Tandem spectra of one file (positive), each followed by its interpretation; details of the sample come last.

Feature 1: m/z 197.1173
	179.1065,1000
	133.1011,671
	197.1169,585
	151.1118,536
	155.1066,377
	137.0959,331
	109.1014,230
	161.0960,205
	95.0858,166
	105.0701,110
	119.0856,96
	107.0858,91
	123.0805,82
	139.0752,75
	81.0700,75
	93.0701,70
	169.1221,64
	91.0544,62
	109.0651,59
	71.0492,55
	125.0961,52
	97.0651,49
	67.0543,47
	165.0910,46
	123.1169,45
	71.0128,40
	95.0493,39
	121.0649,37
Ion formula C11H17O3+; adduct and structure open. Retention 280 s.
Peak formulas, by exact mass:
m/z 197.1169 precursor
m/z 179.1065 C11H15O2+ (loss of H2O)
m/z 169.1221 C10H17O2+ (loss of CO)
m/z 165.0910 C10H13O2+ (loss of CH4O)
m/z 161.0960 C11H13O+ (loss of 2 H2O)
m/z 155.1066 C9H15O2+ (loss of C2H2O)
m/z 151.1118 C10H15O+ (loss of CH2O2)
m/z 139.0752 C8H11O2+ (loss of C3H6O)
m/z 137.0959 C9H13O+ (loss of C2H4O2)
m/z 133.1011 C10H13+ (loss of CH2O2 + H2O)
m/z 125.0961 C8H13O+ (loss of C3H4O2)
m/z 123.1169 C9H15+ (loss of C2H2O3)
m/z 119.0856 C9H11+ (loss of C2H6O3)
m/z 109.1014 C8H13+ (loss of C3H4O3)
m/z 109.0651 C7H9O+ (loss of C4H8O2)
m/z 107.0858 C8H11+ (loss of C3H6O3)
m/z 105.0701 C8H9+ (loss of C3H8O3)
m/z 97.0651 C6H9O+
m/z 95.0858 C7H11+
m/z 93.0701 C7H9+
m/z 91.0544 C7H7+
m/z 81.0700 C6H9+
m/z 71.0492 C4H7O+
m/z 71.0128 C3H3O2+
m/z 67.0543 C5H7+

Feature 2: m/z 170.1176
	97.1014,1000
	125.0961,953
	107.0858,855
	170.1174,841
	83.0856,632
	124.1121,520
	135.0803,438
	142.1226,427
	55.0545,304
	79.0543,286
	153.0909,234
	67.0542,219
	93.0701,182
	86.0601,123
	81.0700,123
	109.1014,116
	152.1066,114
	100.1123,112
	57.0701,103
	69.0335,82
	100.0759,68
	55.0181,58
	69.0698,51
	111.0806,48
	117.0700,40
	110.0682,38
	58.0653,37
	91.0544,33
Ion formula C9H16NO2+; adduct and structure open. Possibly formed in the source. Retention 280 s.
Peak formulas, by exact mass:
m/z 170.1174 precursor
m/z 153.0909 C9H13O2+ (loss of NH3)
m/z 152.1066 C9H14NO+ (loss of H2O)
m/z 142.1226 C8H16NO+ (loss of CO)
m/z 135.0803 C9H11O+ (loss of H2O + NH3)
m/z 125.0961 C8H13O+ (loss of CH3NO)
m/z 124.1121 C8H14N+ (loss of CH2O2)
m/z 111.0806 C7H11O+ (loss of C2H5NO)
m/z 109.1014 C8H13+ (loss of CH3NO2)
m/z 107.0858 C8H11+ (loss of CH5NO2)
m/z 100.1123 C6H14N+ (loss of C3H2O2)
m/z 100.0759 C5H10NO+ (loss of C4H6O)
m/z 97.1014 C7H13+ (loss of C2H3NO2)
m/z 93.0701 C7H9+ (loss of C2H7NO2)
m/z 86.0601 C4H8NO+ (loss of C5H8O)
m/z 83.0856 C6H11+ (loss of C3H5NO2)
m/z 81.0700 C6H9+ (loss of C3H7NO2)
m/z 79.0543 C6H7+ (loss of C3H9NO2)
m/z 69.0698 C5H9+
m/z 69.0335 C4H5O+
m/z 67.0542 C5H7+
m/z 57.0701 C4H9+
m/z 55.0545 C4H7+
m/z 55.0181 C3H3O+

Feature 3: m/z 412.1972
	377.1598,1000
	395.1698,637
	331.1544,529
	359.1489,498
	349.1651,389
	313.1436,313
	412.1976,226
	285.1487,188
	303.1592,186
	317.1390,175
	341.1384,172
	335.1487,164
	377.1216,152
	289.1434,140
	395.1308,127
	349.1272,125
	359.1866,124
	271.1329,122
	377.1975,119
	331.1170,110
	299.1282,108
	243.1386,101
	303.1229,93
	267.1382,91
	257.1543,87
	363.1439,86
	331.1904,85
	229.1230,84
Likely formula C20H26O8 ([M+NH4]+, ion C20H30NO8+). Retention 288 s.
Peak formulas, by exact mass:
m/z 412.1976 precursor
m/z 395.1698 C20H27O8+ (loss of NH3)
m/z 377.1598 C20H25O7+ (loss of H2O + NH3)
m/z 363.1439 C19H23O7+ (loss of CH7NO)
m/z 359.1489 C20H23O6+ (loss of 2 H2O + NH3)
m/z 349.1651 C19H25O6+ (loss of CH5NO2)
m/z 349.1272 C18H21O7+ (loss of C2H9NO)
m/z 341.1384 C20H21O5+ (loss of H9NO3)
m/z 335.1487 C18H23O6+ (loss of C2H7NO2)
m/z 331.1544 C19H23O5+ (loss of CH7NO3)
m/z 331.1170 C18H19O6+ (loss of C2H11NO2)
m/z 317.1390 C18H21O5+ (loss of C2H9NO3)
m/z 313.1436 C19H21O4+ (loss of CH9NO4)
m/z 303.1592 C18H23O4+
m/z 303.1229 C17H19O5+
m/z 299.1282 C18H19O4+
m/z 289.1434 C17H21O4+
m/z 285.1487 C18H21O3+
m/z 271.1329 C17H19O3+
m/z 267.1382 C18H19O2+
m/z 257.1543 C17H21O2+
m/z 243.1386 C16H19O2+
m/z 229.1230 C15H17O2+

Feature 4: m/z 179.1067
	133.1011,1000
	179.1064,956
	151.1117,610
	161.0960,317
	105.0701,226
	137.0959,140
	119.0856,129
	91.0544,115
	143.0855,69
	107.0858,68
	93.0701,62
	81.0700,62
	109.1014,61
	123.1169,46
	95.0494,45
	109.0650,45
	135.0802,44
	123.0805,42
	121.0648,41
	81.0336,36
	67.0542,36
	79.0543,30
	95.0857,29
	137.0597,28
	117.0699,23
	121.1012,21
Ion formula C11H15O2+; adduct and structure open. Possibly formed in the source. Retention 280 s.
Peak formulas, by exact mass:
m/z 179.1064 precursor
m/z 161.0960 C11H13O+ (loss of H2O)
m/z 151.1117 C10H15O+ (loss of CO)
m/z 143.0855 C11H11+ (loss of 2 H2O)
m/z 137.0959 C9H13O+ (loss of C2H2O)
m/z 135.0802 C9H11O+ (loss of C2H4O)
m/z 133.1011 C10H13+ (loss of CH2O2)
m/z 123.1169 C9H15+ (loss of C2O2)
m/z 121.0648 C8H9O+ (loss of C3H6O)
m/z 119.0856 C9H11+ (loss of C2H4O2)
m/z 109.1014 C8H13+ (loss of C3H2O2)
m/z 109.0650 C7H9O+ (loss of C4H6O)
m/z 107.0858 C8H11+ (loss of C3H4O2)
m/z 105.0701 C8H9+ (loss of C3H6O2)
m/z 95.0494 C6H7O+ (loss of C5H8O)
m/z 93.0701 C7H9+ (loss of C4H6O2)
m/z 91.0544 C7H7+ (loss of C4H8O2)
m/z 81.0700 C6H9+ (loss of C5H6O2)

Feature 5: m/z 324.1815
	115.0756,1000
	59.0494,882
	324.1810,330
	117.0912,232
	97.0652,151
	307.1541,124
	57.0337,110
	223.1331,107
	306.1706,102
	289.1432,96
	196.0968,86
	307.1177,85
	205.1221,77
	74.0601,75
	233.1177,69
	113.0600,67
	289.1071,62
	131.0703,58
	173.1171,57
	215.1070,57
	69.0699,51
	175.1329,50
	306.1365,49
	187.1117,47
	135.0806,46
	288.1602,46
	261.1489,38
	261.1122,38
Ion formula C17H26NO5+; adduct and structure open. Retention 283 s.
Peak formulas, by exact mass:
m/z 324.1810 precursor
m/z 307.1541 C17H23O5+ (loss of NH3)
m/z 306.1706 C17H24NO4+ (loss of H2O)
m/z 289.1432 C17H21O4+ (loss of H2O + NH3)
m/z 288.1602 C17H22NO3+ (loss of 2 H2O)
m/z 233.1177 C14H17O3+ (loss of C3H9NO2)
m/z 223.1331 C13H19O3+
m/z 215.1070 C14H15O2+
m/z 205.1221 C13H17O2+
m/z 196.0968 C10H14NO3+
m/z 187.1117 C13H15O+
m/z 175.1329 C9H19O3+
m/z 173.1171 C9H17O3+
m/z 135.0806 C9H11O+
m/z 131.0703 C6H11O3+
m/z 117.0912 C6H13O2+
m/z 115.0756 C6H11O2+
m/z 113.0600 C6H9O2+
m/z 97.0652 C6H9O+
m/z 74.0601 C3H8NO+
m/z 69.0699 C5H9+
m/z 59.0494 C3H7O+
m/z 57.0337 C3H5O+

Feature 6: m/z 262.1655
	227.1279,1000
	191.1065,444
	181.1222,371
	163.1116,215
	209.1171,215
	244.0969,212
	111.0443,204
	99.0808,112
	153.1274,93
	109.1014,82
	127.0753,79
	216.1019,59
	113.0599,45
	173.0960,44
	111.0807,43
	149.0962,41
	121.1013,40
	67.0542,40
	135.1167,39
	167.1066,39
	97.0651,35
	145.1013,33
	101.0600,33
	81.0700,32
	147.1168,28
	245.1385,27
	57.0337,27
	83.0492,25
Likely formula C12H20O5 ([M+NH4]+, ion C12H24NO5+). Retention 285 s.
Peak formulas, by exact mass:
m/z 227.1279 C12H19O4+ (loss of H2O + NH3)
m/z 209.1171 C12H17O3+ (loss of 2 H2O + NH3)
m/z 191.1065 C12H15O2+ (loss of H9NO3)
m/z 181.1222 C11H17O2+ (loss of CH7NO3)
m/z 173.0960 C12H13O+ (loss of H11NO4)
m/z 163.1116 C11H15O+ (loss of CH9NO4)
m/z 153.1274 C10H17O+
m/z 149.0962 C10H13O+
m/z 127.0753 C7H11O2+
m/z 113.0599 C6H9O2+
m/z 111.0807 C7H11O+
m/z 111.0443 C6H7O2+
m/z 109.1014 C8H13+
m/z 99.0808 C6H11O+
Candidates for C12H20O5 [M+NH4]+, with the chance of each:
4-Oxododecanedioic acid, O=C(O)CCCCCCCC(=O)CCC(=O)O 30%
6-Oxododecanedioic acid, O=C(O)CCCCCC(=O)CCCCC(=O)O 4%
not listed 66%

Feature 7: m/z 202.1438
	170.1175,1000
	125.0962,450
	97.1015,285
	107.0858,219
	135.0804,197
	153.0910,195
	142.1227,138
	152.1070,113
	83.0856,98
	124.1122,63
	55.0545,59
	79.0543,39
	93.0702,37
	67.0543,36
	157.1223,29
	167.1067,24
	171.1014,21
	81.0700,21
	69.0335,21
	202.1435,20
Ion formula C10H20NO3+; adduct and structure open. Retention 281 s.
Peak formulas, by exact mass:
m/z 202.1435 precursor
m/z 170.1175 C9H16NO2+ (loss of CH4O)
m/z 153.0910 C9H13O2+ (loss of CH7NO)
m/z 152.1070 C9H14NO+ (loss of CH6O2)
m/z 142.1227 C8H16NO+ (loss of C2H4O2)
m/z 135.0804 C9H11O+ (loss of CH9NO2)
m/z 125.0962 C8H13O+ (loss of C2H7NO2)
m/z 124.1122 C8H14N+ (loss of C2H6O3)
m/z 107.0858 C8H11+ (loss of C2H9NO3)
m/z 97.1015 C7H13+
m/z 83.0856 C6H11+
m/z 55.0545 C4H7+

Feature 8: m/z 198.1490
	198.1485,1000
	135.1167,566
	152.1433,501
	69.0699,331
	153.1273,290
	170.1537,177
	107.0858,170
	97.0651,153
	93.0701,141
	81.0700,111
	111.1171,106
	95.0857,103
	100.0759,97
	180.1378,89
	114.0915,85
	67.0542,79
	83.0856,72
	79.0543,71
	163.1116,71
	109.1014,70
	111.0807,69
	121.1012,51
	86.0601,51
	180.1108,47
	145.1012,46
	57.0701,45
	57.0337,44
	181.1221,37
Ion formula C11H20NO2+; adduct and structure open. Retention 284 s.
Peak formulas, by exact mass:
m/z 198.1485 precursor
m/z 181.1221 C11H17O2+ (loss of NH3)
m/z 180.1378 C11H18NO+ (loss of H2O)
m/z 170.1537 C10H20NO+ (loss of CO)
m/z 163.1116 C11H15O+ (loss of H2O + NH3)
m/z 153.1273 C10H17O+ (loss of CH3NO)
m/z 152.1433 C10H18N+ (loss of CH2O2)
m/z 145.1012 C11H13+ (loss of 2 H2O + NH3)
m/z 135.1167 C10H15+ (loss of CH5NO2)
m/z 114.0915 C6H12NO+ (loss of C5H8O)
m/z 111.1171 C8H15+ (loss of C3H5NO2)
m/z 111.0807 C7H11O+ (loss of C4H9NO)
m/z 109.1014 C8H13+ (loss of C3H7NO2)
m/z 107.0858 C8H11+ (loss of C3H9NO2)
m/z 100.0759 C5H10NO+ (loss of C6H10O)
m/z 97.0651 C6H9O+
m/z 95.0857 C7H11+
m/z 93.0701 C7H9+
m/z 86.0601 C4H8NO+
m/z 83.0856 C6H11+
m/z 81.0700 C6H9+
m/z 79.0543 C6H7+
m/z 69.0699 C5H9+
m/z 67.0542 C5H7+
m/z 57.0701 C4H9+
m/z 57.0337 C3H5O+

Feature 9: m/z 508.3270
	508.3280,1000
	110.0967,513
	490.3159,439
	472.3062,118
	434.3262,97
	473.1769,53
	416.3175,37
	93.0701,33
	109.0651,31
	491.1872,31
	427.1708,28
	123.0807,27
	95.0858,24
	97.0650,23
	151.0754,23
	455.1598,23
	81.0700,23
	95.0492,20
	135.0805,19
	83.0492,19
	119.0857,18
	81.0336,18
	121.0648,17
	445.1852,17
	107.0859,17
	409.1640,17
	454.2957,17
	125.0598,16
Ion formula C28H46NO7+; adduct and structure open. Retention 287 s.
Peak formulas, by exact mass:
m/z 508.3280 precursor
m/z 490.3159 C28H44NO6+ (loss of H2O)
m/z 472.3062 C28H42NO5+ (loss of 2 H2O)
m/z 434.3262 C26H44NO4+ (loss of C2H2O3)
m/z 416.3175 C26H42NO3+ (loss of C2H4O4)
m/z 151.0754 C9H11O2+
m/z 110.0967 C7H12N+
m/z 109.0651 C7H9O+
m/z 97.0650 C6H9O+
m/z 95.0858 C7H11+
m/z 93.0701 C7H9+
m/z 81.0700 C6H9+

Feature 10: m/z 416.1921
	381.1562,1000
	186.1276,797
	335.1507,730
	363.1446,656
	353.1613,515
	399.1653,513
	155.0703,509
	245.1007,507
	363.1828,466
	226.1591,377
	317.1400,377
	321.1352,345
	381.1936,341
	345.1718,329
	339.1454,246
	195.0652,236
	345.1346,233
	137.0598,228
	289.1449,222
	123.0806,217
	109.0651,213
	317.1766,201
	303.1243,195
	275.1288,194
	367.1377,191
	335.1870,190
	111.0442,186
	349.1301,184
Ion formula C19H30NO9+; adduct and structure open. Retention 282 s.
Peak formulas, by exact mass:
m/z 399.1653 C19H27O9+ (loss of NH3)
m/z 381.1562 C19H25O8+ (loss of H2O + NH3)
m/z 367.1377 C18H23O8+ (loss of CH7NO)
m/z 363.1446 C19H23O7+ (loss of 2 H2O + NH3)
m/z 345.1346 C19H21O6+ (loss of H9NO3)
m/z 339.1454 C17H23O7+ (loss of C2H7NO2)
m/z 275.1288 C16H19O4+
m/z 226.1591 C16H20N+
m/z 195.0652 C10H11O4+
m/z 186.1276 C13H16N+
m/z 155.0703 C8H11O3+
m/z 137.0598 C8H9O2+
m/z 111.0442 C6H7O2+
m/z 109.0651 C7H9O+

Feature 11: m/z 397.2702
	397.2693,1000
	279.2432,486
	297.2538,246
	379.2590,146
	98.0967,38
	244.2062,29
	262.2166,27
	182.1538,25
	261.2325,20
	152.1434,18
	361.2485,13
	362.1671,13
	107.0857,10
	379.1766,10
Likely formula C21H36N2O5 ([M+H]+, ion C21H37N2O5+). Retention 280 s.
Peak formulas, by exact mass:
m/z 397.2693 precursor
m/z 379.2590 C21H35N2O4+ (loss of H2O)
m/z 297.2538 C17H33N2O2+
m/z 279.2432 C17H31N2O+
m/z 262.2166 C17H28NO+
m/z 261.2325 C17H29N2+
m/z 244.2062 C17H26N+
m/z 182.1538 C11H20NO+
m/z 98.0967 C6H12N+

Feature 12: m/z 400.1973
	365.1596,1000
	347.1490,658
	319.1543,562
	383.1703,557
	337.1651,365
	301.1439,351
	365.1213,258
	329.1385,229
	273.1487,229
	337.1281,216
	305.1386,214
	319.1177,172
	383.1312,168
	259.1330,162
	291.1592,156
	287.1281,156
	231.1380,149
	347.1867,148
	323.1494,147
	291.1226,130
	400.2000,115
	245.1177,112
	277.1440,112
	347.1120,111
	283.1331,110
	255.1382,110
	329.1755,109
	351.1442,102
Likely formula C19H26O8 ([M+NH4]+, ion C19H30NO8+). Retention 280 s.
Peak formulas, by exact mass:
m/z 400.2000 precursor
m/z 383.1703 C19H27O8+ (loss of NH3)
m/z 365.1596 C19H25O7+ (loss of H2O + NH3)
m/z 351.1442 C18H23O7+ (loss of CH7NO)
m/z 347.1490 C19H23O6+ (loss of 2 H2O + NH3)
m/z 337.1651 C18H25O6+ (loss of CH5NO2)
m/z 337.1281 C17H21O7+ (loss of C2H9NO)
m/z 329.1385 C19H21O5+ (loss of H9NO3)
m/z 323.1494 C17H23O6+ (loss of C2H7NO2)
m/z 319.1543 C18H23O5+ (loss of CH7NO3)
m/z 319.1177 C17H19O6+ (loss of C2H11NO2)
m/z 305.1386 C17H21O5+ (loss of C2H9NO3)
m/z 301.1439 C18H21O4+ (loss of CH9NO4)
m/z 291.1592 C17H23O4+
m/z 291.1226 C16H19O5+
m/z 287.1281 C17H19O4+
m/z 283.1331 C18H19O3+
m/z 277.1440 C16H21O4+
m/z 273.1487 C17H21O3+
m/z 259.1330 C16H19O3+
m/z 255.1382 C17H19O2+
m/z 231.1380 C15H19O2+

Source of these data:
Source given for the study: environmental samples
MS platform: Q Exactive
Study design: An inter-laboratory comparison of LC-MS/MS analysis of a surface dissolved organic matter (DOM) sample from a pier seawater collection, extracted by solid phase extraction. The runs compare different sample amounts or elution preparations of the same DOM extract.
Run details: material: surface seawater dissolved organic matter; setting: pier surface seawater; method: positive mode, MS2 DDA, Q Exactive; extract: solid phase extraction (PPL)
Dataset: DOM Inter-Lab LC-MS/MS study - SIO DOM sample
